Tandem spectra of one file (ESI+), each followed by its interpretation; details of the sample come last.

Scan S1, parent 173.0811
  137.060/100.0 C8H9O2+ (2 H2O lost)
  109.065/62.8 C7H9O+ (CH2O2 + H2O lost)
  81.070/51.3 C6H9+ (C2H4O4 lost)
  97.065/40.7 C6H9O+ (C2H4O3 lost)
  127.076/28.9 C7H11O2+ (CH2O2 lost)
  146.060/25.4
  111.044/22.3 C6H7O2+ (C2H6O2 lost)
  155.070/21.1 C8H11O3+ (H2O lost)
  100.112/14.2
  150.014/12.5
  155.107/11.4
  138.063/10.1
  139.076/9.9
  149.962/9.8
  95.049/9.7 C6H7O+ (C2H6O3 lost)
  111.081/9.0 C7H11O+ (CH2O3 lost)
  173.081/8.9 C8H13O4+ precursor
  128.143/8.9
-> Composition C8H13O4+; not identified further. It comes off at 1.4 min.

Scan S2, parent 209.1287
  209.129/100.0 C11H17N2O2+ precursor
  149.060/51.9 C9H9O2+ (C2H8N2 lost)
  105.034/27.8 C7H5O+
  187.917/12.8
  192.102/12.5 C11H14NO2+ (NH3 lost)
  190.123/10.3
  87.044/9.3 C4H7O2+
  147.092/9.0 C9H11N2+ (C2H6O2 lost)
  187.008/7.1
  151.076/6.8 C9H11O2+ (C2H6N2 lost)
  109.076/6.7 C6H9N2+
  155.107/6.5 C9H15O2+ (C2H2N2 lost)
  204.969/5.8
  140.034/5.6
  71.049/5.2 C4H7O+
  148.112/5.1 C10H14N+ (CH3NO2 lost)
  205.928/4.9
  163.028/4.8
-> Composition C11H17N2O2+; not identified further. It comes off at 1.2 min.

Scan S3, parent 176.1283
  141.091/100.0 C8H13O2+ (H2O + NH3 lost)
  123.081/28.1 C8H11O+ (2 H2O + NH3 lost)
  128.951/22.9
  97.065/19.2 C6H9O+ (C2H9NO2 lost)
  125.003/18.8
  95.086/16.9 C7H11+ (CH7NO3 lost)
  81.070/15.8 C6H9+ (C2H9NO3 lost)
  106.992/11.3
  142.095/10.1
  172.952/9.5
  146.962/8.8
  135.946/8.2
  131.974/7.6
  158.003/7.6
  88.968/6.3
  97.008/5.5
  55.935/5.4
  153.956/5.3
-> C8H18NO3+; most likely C8H14O3 as [M+NH4]+. No structure assigned. It comes off at 1.5 min.
Chance of each structure for C8H14O3 [M+NH4]+: 5-ethyl-5-[(1R)-1-hydroxyethyl]oxolan-2-one, CCC1(C(C)O)CCC(=O)O1: 0.05; 4-ethyl-5-oxohexanoic acid, CCC(CCC(=O)O)C(C)=O: 0.05; 6-(1-hydroxyethyl)-5-methyloxan-2-one, CC(O)C1OC(=O)CCC1C: 0.04; something else: 0.86

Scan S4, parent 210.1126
  149.060/100.0 C9H9O2+ (C2H7NO lost)
  210.113/65.4 C11H16NO3+ precursor
  105.034/50.9 C7H5O+
  96.044/44.7 C5H6NO+
  193.931/37.4
  154.061/26.1
  187.917/18.1
  188.925/10.4
  138.092/10.0 C8H12NO+ (C3H4O2 lost)
  113.964/9.2
  205.927/8.4
  192.102/8.3 C11H14NO2+ (H2O lost)
  170.914/8.3
  151.039/7.9 C8H7O3+ (C3H9N lost)
  126.066/7.7
  69.070/7.0 C5H9+
  193.134/6.8
  147.080/6.3 C10H11O+ (CH5NO2 lost)
-> Composition C11H16NO3+; not identified further. It comes off at 1.3 min.
Chance of each structure for C11H15NO3 [M+H]+: N,N-bis(2-hydroxyethyl)benzamide, O=C(c1ccccc1)N(CCO)CCO: 0.21; something else: 0.79

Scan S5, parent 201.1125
  99.044/100.0 C5H7O2+
  183.102/64.5 C10H15O3+ (H2O lost)
  155.107/29.2 C9H15O2+ (CH2O2 lost)
  165.091/28.1 C10H13O2+ (2 H2O lost)
  127.075/20.7 C7H11O2+ (C3H6O2 lost)
  131.975/18.4
  137.096/18.0 C9H13O+ (CH2O2 + H2O lost)
  123.081/17.8 C8H11O+ (C2H6O3 lost)
  95.086/14.8 C7H11+
  141.091/14.4 C8H13O2+ (C2H4O2 lost)
  125.060/12.6 C7H9O2+ (C3H8O2 lost)
  81.070/8.1 C6H9+
  115.979/8.0
  71.049/7.6 C4H7O+
  147.081/6.9 C10H11O+ (3 H2O lost)
  132.970/6.9
  159.969/6.8
  128.144/6.5
-> Composition C10H17O4+; not identified further. It comes off at 1.6 min.

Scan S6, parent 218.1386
  154.123/100.0 C9H16NO+ (CH2O2 + H2O lost)
  172.133/95.0 C9H18NO2+ (CH2O2 lost)
  172.952/51.0
  200.128/21.9 C10H18NO3+ (H2O lost)
  154.942/21.4
  137.060/19.5 C8H9O2+ (C2H11NO2 lost)
  218.139/18.8 C10H20NO4+ precursor
  141.091/18.7 C8H13O2+ (C2H7NO2 lost)
  97.065/13.9 C6H9O+
  183.066/13.9
  173.137/13.7
  172.943/13.4
  109.101/12.5 C8H13+
  137.096/11.7 C9H13O+ (CH7NO3 lost)
  190.963/10.4
  125.060/9.8 C7H9O2+ (C3H11NO2 lost)
  183.102/8.5 C10H15O3+ (H2O + NH3 lost)
  95.086/8.4 C7H11+
-> Composition C10H20NO4+; not identified further. It comes off at 1.2 min.

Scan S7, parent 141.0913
  97.065/100.0 C6H9O+ (C2H4O lost)
  113.964/51.7
  72.937/17.4
  131.974/10.7
  90.948/9.4
  55.018/7.6 C3H3O+ (C5H10O lost)
  98.068/7.1
  56.943/6.8
  141.091/4.0 C8H13O2+ precursor
  120.024/2.7
  95.086/2.6
  81.070/2.2
  71.049/2.1
  123.081/1.6
  85.065/1.1
  113.096/1.1
-> Composition C8H13O2+; not identified further. It comes off at 1.2 min.
Chance of each structure for C8H12O2 [M+H]+: ethenyl hex-2-enoate, C=COC(=O)C=CCCC: 0.23; 6-ethenoxyhex-1-en-3-one, C=COCCCC(=O)C=C: 0.07; CCCC=CC(=O)CC=O (in silico): 0.05; 5-oxooct-6-enal, CC=CC(=O)CCCC=O: 0.04; ethenyl 4-methylpent-2-enoate, C=COC(=O)C=CC(C)C: 0.04; something else: 0.57

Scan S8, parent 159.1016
  97.065/100.0 C6H9O+ (C2H6O2 lost)
  141.091/42.4 C8H13O2+ (H2O lost)
  113.964/28.4
  81.070/8.9 C6H9+ (C2H6O3 lost)
  128.951/7.9
  131.974/7.6
  98.068/7.1
  95.086/6.2 C7H11+ (CH2O2 + H2O lost)
  123.081/5.9 C8H11O+ (2 H2O lost)
  55.935/5.0
  72.937/4.4
  90.948/4.3
  135.946/3.7
  99.080/3.7
  142.095/3.6
  55.018/2.8
  141.959/2.3
  146.961/2.3
-> C8H15O3+; most likely C8H14O3 as [M+H]+. No structure assigned. It comes off at 1.1 min.

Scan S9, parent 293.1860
  293.186/100.0 C16H25N2O3+ precursor
  86.096/55.8 C5H12N+
  120.081/49.2 C8H10N+
  84.081/36.3 C5H10N+
  166.086/35.1 C9H12NO2+
  130.086/35.0 C6H12NO2+
  70.065/24.6 C4H8N+
  277.118/23.3
  231.113/22.1 C13H15N2O2+ (C3H10O lost)
  84.045/17.4 C4H6NO+
  177.102/15.2 C10H13N2O+
  102.055/8.0 C4H8NO2+
  80.050/7.1 C5H6N+
  112.087/6.9
  186.092/6.0
  114.055/5.8 C5H8NO2+
  164.930/5.3
  194.081/5.2 C10H12NO3+ (C6H13N lost)
-> Composition C16H25N2O3+; not identified further. Class: Carboxylic acids and derivatives. It comes off at 1.1 min.

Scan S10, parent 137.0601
  81.070/100.0 C6H9+ (C2O2 lost)
  109.065/99.9 C7H9O+ (CO lost)
  91.054/66.3 C7H7+ (CH2O2 lost)
  137.060/35.2 C8H9O2+ precursor
  128.951/32.2
  119.049/28.9 C8H7O+ (H2O lost)
  120.045/22.9
  95.049/22.5 C6H7O+ (C2H2O lost)
  79.054/19.6 C6H7+ (C2H2O2 lost)
  110.060/18.3
  93.070/17.0 C7H9+ (CO2 lost)
  113.964/16.0
  67.055/15.8 C5H7+ (C3H2O2 lost)
  114.971/15.4
  111.044/12.0 C6H7O2+ (C2H2 lost)
  111.056/11.4
  115.970/10.9
  55.935/9.8
-> Composition C8H9O2+; not identified further. It comes off at 1.4 min.

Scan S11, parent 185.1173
  123.081/100.0 C8H11O+ (C2H6O2 lost)
  85.065/79.7 C5H9O+
  109.065/73.5 C7H9O+ (C3H8O2 lost)
  163.940/69.2
  84.960/61.5
  117.980/57.5
  114.956/51.5
  167.107/49.0 C10H15O2+ (H2O lost)
  95.086/44.3 C7H11+ (C3H6O3 lost)
  107.086/43.3 C8H11+ (C2H6O3 lost)
  105.935/39.3
  116.972/39.2
  55.935/35.3
  81.070/35.2 C6H9+
  128.951/34.3
  85.029/33.4 C4H5O2+
  125.096/31.0 C8H13O+ (C2H4O2 lost)
  149.096/29.3 C10H13O+ (2 H2O lost)
-> C10H17O3+; most likely C10H16O3 as [M+H]+. No structure assigned. It comes off at 1.6 min.

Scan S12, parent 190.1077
  173.081/100.0 C8H13O4+ (NH3 lost)
  137.060/98.5 C8H9O2+ (2 H2O + NH3 lost)
  155.070/38.2 C8H11O3+ (H2O + NH3 lost)
  167.977/18.6
  109.065/17.9 C7H9O+ (CH7NO3 lost)
  81.070/17.5 C6H9+
  127.075/15.2 C7H11O2+ (CH5NO2 lost)
  138.063/13.4
  111.044/13.1 C6H7O2+ (C2H9NO2 lost)
  174.084/9.3
  116.966/7.1
  128.019/6.8
  139.983/6.2
  190.108/6.1 C8H16NO4+ precursor
  105.963/6.0
  156.074/5.8
  130.066/5.2
  99.044/5.0 C5H7O2+ (C3H9NO2 lost)
-> C8H16NO4+; most likely C8H12O4 as [M+NH4]+. No structure assigned. It comes off at 1.3 min.
